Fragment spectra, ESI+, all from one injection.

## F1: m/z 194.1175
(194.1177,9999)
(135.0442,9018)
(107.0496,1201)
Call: The ion is C11H16NO2+. RT 0.7 min.
Peak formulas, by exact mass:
  107.0496 = C7H7O+
  135.0442 = C8H7O2+
  194.1177 = precursor

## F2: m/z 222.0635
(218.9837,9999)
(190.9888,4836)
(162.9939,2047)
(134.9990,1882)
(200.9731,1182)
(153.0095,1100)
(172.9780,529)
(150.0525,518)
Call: Unknown. RT 1.1 min.

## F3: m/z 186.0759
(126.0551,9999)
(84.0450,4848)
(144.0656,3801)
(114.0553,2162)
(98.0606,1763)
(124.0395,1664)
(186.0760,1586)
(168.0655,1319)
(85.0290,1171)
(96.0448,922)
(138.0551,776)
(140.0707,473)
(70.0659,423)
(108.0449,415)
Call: The ion is C8H12NO4+. RT 0.6 min.
Peak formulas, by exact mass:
  70.0659 = C4H8N+
  84.0450 = C4H6NO+
  85.0290 = C4H5O2+
  96.0448 = C5H6NO+
  98.0606 = C5H8NO+
  108.0449 = C6H6NO+
  114.0553 = C5H8NO2+
  124.0395 = C6H6NO2+
  126.0551 = C6H8NO2+
  138.0551 = C7H8NO2+
  140.0707 = C7H10NO2+
  144.0656 = C6H10NO3+
  168.0655 = C8H10NO3+
  186.0760 = precursor

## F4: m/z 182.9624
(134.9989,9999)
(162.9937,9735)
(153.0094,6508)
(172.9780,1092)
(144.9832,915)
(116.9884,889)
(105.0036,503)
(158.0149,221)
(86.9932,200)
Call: No annotation. RT 0.8 min.

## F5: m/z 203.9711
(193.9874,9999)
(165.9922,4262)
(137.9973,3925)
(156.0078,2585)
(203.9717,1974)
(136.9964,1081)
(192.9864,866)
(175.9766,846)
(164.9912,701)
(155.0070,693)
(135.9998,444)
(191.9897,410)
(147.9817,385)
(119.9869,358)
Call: No annotation. RT 0.9 min.

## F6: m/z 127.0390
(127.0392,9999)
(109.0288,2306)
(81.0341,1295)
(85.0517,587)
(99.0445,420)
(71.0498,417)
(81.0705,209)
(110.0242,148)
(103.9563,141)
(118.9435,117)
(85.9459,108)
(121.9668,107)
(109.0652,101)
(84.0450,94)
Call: The ion is C6H7O3+. RT 0.6 min.
Peak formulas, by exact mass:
  71.0498 = C4H7O+
  81.0341 = C5H5O+
  99.0445 = C5H7O2+
  109.0288 = C6H5O2+
  127.0392 = precursor

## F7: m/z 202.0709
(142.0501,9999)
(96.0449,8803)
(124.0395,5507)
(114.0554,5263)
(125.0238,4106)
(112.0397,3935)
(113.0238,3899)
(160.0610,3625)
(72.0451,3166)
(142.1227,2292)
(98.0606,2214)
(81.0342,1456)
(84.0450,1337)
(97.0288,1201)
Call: The ion is C8H12NO5+. RT 0.7 min.
Peak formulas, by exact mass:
  72.0451 = C3H6NO+
  81.0342 = C5H5O+
  84.0450 = C4H6NO+
  96.0449 = C5H6NO+
  97.0288 = C5H5O2+
  98.0606 = C5H8NO+
  112.0397 = C5H6NO2+
  113.0238 = C5H5O3+
  114.0554 = C5H8NO2+
  124.0395 = C6H6NO2+
  125.0238 = C6H5O3+
  142.0501 = C6H8NO3+
  160.0610 = C6H10NO4+

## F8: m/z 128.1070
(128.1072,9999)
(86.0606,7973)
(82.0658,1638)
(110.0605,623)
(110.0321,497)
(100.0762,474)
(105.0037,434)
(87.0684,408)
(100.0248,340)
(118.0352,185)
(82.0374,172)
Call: The ion is C7H14NO+. RT 0.6 min.
Peak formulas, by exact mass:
  82.0658 = C5H8N+
  86.0606 = C4H8NO+
  100.0762 = C5H10NO+
  128.1072 = precursor

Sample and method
Source: Streptomyces scabies
Mass spectrometer: Q Exactive
Run details: genotype: knockout; medium: YMS; extract: methanol
Data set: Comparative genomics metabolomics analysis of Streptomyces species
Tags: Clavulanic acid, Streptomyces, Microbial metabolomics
